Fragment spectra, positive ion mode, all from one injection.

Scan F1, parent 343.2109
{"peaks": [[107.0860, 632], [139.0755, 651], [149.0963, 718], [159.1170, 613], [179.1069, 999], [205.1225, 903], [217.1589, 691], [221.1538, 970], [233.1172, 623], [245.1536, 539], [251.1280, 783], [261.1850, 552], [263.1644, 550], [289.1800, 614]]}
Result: Likely formula C18H30O6 ([M+H]+, ion C18H31O6+). Observed at 3.7 min.

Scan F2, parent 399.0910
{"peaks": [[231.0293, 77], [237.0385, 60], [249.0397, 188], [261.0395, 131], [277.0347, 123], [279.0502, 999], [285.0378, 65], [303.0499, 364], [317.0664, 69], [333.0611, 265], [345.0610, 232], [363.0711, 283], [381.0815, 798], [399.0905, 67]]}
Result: Likely formula C17H18O11 ([M+H]+, ion C17H19O11+). Observed at 2.8 min.

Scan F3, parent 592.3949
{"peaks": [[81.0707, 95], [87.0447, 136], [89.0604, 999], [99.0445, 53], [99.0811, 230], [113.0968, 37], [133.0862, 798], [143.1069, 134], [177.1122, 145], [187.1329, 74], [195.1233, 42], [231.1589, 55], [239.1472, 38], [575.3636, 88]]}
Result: Likely formula C26H54O13 ([M+NH4]+, ion C26H58NO13+). Class: Organooxygen compounds. Observed at 3.6 min.

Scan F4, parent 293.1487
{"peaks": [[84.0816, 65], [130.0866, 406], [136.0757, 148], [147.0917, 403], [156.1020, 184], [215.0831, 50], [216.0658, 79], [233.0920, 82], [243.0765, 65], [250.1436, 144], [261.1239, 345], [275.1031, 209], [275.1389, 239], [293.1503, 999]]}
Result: Tentative composition C15H21N2O4+. Observed at 2.7 min.

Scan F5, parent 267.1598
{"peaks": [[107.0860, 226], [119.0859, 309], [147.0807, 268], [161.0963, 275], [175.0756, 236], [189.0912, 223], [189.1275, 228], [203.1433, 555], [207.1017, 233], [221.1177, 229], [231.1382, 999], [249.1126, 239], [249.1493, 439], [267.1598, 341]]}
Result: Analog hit: Terrecyclic Acid | C=C1C(=O)CC2C3CCC(C(=O)O)C12CC3(C)C | [M+H]+ | delta +18.0106 | +H2O. That gives C15H23O4+. The formula is firmer than the structure. Observed at 3.7 min.

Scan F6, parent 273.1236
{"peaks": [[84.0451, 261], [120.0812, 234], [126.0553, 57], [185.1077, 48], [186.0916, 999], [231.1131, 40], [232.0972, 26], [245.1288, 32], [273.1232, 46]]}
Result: Level 4: C15H16N2O3 | [M+H]+. Observed at 3.3 min.

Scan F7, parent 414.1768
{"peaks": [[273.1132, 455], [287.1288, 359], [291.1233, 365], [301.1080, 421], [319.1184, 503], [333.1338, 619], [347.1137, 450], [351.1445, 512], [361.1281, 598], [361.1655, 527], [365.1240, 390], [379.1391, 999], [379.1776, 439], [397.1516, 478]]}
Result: Likely formula C19H24O9 ([M+NH4]+, ion C19H28NO9+). Observed at 3.6 min.

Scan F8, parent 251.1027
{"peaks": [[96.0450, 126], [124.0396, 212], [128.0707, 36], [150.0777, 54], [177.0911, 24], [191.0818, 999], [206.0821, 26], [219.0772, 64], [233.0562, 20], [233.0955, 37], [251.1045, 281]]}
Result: Likely formula C12H14N2O4 ([M+H]+, ion C12H15N2O4+). Observed at 2.7 min.

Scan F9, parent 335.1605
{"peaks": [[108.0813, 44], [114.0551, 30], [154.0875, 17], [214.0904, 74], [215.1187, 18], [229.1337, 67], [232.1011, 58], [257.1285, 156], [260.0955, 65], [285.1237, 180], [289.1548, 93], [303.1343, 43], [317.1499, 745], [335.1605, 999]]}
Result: Likely formula C17H22N2O5 ([M+H]+, ion C17H23N2O5+). Observed at 2.3 min.

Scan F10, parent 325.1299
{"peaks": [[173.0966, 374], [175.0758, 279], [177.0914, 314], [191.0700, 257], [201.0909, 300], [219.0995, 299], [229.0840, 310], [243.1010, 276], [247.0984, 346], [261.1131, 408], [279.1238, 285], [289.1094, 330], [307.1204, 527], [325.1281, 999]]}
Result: The ion is C16H21O7+. Observed at 3.1 min.

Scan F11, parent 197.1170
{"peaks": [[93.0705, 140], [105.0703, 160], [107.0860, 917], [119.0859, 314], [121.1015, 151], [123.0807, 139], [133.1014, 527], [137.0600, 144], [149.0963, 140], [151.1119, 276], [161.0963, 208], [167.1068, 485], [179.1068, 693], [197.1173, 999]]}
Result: Likely formula C11H16O3 ([M+H]+, ion C11H17O3+). Observed at 3.5 min.

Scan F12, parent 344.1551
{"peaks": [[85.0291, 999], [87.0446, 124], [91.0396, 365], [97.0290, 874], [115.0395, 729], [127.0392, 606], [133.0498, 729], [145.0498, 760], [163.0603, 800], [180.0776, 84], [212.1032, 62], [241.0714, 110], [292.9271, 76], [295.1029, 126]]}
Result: Likely formula C12H22O10 ([M+NH4]+, ion C12H26NO10+). Class: Organooxygen compounds. Observed at 0.7 min.

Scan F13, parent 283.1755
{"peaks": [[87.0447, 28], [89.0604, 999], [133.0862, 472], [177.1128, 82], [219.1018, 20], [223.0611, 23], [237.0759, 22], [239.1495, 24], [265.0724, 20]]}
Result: Hexaethylene glycol, C12H26O7, [M+H]+, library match (level 2). SMILES O(CCO)CCOCCOCCOCCOCCO. Observed at 2.7 min.

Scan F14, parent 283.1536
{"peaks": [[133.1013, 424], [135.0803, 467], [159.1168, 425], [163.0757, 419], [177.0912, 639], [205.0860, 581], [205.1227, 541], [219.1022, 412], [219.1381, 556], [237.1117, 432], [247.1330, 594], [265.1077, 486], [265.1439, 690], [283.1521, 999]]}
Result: Not annotated. Observed at 3.5 min.

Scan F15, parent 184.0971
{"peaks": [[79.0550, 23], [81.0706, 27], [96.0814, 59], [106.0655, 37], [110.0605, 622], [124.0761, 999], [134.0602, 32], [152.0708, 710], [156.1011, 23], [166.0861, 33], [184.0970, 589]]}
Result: Likely formula C9H13NO3 ([M+H]+, ion C9H14NO3+). Observed at 3.0 min.

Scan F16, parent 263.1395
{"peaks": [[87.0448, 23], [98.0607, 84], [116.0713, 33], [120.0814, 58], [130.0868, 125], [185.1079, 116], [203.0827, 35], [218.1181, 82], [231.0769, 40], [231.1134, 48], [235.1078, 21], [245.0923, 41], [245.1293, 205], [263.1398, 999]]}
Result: The ion is C14H19N2O3+. Observed at 2.6 min.

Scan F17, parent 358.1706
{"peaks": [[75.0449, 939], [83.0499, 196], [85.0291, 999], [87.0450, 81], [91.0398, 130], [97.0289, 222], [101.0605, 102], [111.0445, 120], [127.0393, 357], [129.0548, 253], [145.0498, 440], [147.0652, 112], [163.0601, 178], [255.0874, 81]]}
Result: Likely formula C13H24O10 ([M+NH4]+, ion C13H28NO10+). Class: Organooxygen compounds. Observed at 0.9 min.

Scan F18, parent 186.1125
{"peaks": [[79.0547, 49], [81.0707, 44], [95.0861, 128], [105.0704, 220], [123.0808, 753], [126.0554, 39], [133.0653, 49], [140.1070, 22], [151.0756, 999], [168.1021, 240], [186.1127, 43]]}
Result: The ion is C9H16NO3+. Observed at 2.5 min.

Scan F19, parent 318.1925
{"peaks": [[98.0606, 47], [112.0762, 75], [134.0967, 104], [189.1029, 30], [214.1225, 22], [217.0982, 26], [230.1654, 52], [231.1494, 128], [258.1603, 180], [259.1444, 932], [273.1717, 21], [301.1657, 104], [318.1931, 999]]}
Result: Likely formula C16H23N5O2 ([M+H]+, ion C16H24N5O2+). Observed at 2.6 min.

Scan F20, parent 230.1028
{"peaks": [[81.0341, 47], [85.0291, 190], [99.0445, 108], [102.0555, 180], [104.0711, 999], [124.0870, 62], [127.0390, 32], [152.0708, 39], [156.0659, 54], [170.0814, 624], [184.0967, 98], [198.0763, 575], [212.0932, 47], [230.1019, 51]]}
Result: Likely formula C10H15NO5 ([M+H]+, ion C10H16NO5+). Observed at 2.5 min.

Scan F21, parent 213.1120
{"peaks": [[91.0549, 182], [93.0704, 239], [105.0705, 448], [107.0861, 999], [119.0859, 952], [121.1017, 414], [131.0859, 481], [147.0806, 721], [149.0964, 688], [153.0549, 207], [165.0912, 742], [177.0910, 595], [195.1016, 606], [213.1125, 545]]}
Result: Likely formula C11H16O4 ([M+H]+, ion C11H17O4+). Observed at 2.6 min.

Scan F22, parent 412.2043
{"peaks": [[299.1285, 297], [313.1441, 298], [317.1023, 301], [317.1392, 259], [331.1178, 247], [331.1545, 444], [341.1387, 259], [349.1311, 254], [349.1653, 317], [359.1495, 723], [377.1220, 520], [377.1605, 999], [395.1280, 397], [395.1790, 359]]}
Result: Not annotated. Observed at 3.6 min.

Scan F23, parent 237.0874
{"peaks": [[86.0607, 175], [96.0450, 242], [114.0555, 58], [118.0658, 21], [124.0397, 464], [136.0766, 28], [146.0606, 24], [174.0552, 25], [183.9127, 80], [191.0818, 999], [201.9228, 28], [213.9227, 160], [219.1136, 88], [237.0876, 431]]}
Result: Likely formula C11H12N2O4 ([M+H]+, ion C11H13N2O4+). Observed at 1.2 min.
Ranked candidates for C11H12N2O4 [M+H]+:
O=C(O)C1CC(O)CN1C(=O)c1ccccn1 (0.11)
something else (0.89)

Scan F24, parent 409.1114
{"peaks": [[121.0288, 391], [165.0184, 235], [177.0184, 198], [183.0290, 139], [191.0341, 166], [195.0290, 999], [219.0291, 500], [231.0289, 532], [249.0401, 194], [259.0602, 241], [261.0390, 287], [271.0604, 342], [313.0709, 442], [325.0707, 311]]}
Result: [M+H]+, C19H20O10, O=C(c1ccc(O)cc1)c1c(O)cc(O)c(C2OC(CO)C(O)C(O)C2O)c1O, 1,5-anhydro-1-[2,4,6-trihydroxy-3-(4-hydroxybenzoyl)phenyl]-d-glucitol [level 2]. Observed at 2.8 min.

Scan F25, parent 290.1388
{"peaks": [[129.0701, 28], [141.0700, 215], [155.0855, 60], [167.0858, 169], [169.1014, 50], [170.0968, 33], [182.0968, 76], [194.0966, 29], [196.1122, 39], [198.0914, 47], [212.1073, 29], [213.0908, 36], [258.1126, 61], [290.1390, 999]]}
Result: The ion is C16H20NO4+. Observed at 1.1 min.

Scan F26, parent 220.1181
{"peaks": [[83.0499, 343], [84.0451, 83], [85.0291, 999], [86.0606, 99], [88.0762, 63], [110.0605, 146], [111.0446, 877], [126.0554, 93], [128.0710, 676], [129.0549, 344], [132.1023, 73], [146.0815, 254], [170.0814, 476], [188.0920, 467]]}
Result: Likely formula C9H17NO5 ([M+H]+, ion C9H18NO5+). Observed at 0.9 min.

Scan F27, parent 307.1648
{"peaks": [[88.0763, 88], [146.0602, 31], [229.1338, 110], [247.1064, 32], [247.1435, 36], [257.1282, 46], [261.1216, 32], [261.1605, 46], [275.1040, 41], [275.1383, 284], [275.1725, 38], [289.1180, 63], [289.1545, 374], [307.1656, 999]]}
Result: The ion is C16H23N2O4+. Observed at 2.9 min.

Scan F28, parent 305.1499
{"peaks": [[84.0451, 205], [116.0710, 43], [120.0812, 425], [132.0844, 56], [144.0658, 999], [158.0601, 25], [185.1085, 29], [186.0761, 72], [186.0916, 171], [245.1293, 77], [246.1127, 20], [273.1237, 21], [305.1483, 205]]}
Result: The ion is C16H21N2O4+. Observed at 3.3 min.

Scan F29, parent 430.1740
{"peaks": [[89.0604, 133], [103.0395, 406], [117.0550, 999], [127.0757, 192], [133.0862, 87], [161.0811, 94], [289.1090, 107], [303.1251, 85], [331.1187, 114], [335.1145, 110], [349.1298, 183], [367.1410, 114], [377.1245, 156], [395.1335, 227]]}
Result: Likely formula C19H24O10 ([M+NH4]+, ion C19H28NO10+). Observed at 3.3 min.

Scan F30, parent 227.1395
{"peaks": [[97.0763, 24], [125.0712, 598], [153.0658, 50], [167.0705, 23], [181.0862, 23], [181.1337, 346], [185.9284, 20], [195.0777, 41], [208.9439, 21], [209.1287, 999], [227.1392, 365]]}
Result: Likely formula C11H18N2O3 ([M+H]+, ion C11H19N2O3+). Observed at 2.5 min.

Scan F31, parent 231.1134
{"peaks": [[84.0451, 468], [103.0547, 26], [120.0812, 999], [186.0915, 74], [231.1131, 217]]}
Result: The ion is C13H15N2O2+. Observed at 1.6 min.
Ranked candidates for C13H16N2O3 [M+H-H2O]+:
N-(2-hydroxy-2-phenylethyl)-5-oxopyrrolidine-2-carboxamide, O=C1CCC(C(=O)NCC(O)c2ccccc2)N1 (0.48)
4-amino-5-(2,3-dihydroindol-1-yl)-5-oxopentanoic acid, NC(CCC(=O)O)C(=O)N1CCc2ccccc21 (0.10)
something else (0.42)

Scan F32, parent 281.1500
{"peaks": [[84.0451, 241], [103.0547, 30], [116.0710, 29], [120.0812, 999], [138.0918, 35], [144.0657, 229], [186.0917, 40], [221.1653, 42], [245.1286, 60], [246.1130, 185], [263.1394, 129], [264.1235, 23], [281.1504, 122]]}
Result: Likely formula C14H20N2O4 ([M+H]+, ion C14H21N2O4+). Class: Carboxylic acids and derivatives. Observed at 1.9 min.
Ranked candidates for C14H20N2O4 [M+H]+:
COC(=O)C(N)CCC(=O)NCC(O)c1ccccc1 (in silico) (0.12)
something else (0.88)

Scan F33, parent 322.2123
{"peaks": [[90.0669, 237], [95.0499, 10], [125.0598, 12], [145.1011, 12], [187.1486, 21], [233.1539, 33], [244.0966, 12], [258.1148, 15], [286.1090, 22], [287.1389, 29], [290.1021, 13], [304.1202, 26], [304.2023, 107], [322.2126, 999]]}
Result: Tentative composition C17H28N3O3+. Observed at 3.2 min.

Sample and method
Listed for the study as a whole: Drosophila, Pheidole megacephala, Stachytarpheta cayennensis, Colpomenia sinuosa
Instrument: Q Exactive
Sample: material: seawater dissolved organic matter; method: C18 reverse phase, positive mode, Q Exactive; latitude and longitude as deposited: 21.63 N, 158.05 W; extract: methanol (100%)
Title: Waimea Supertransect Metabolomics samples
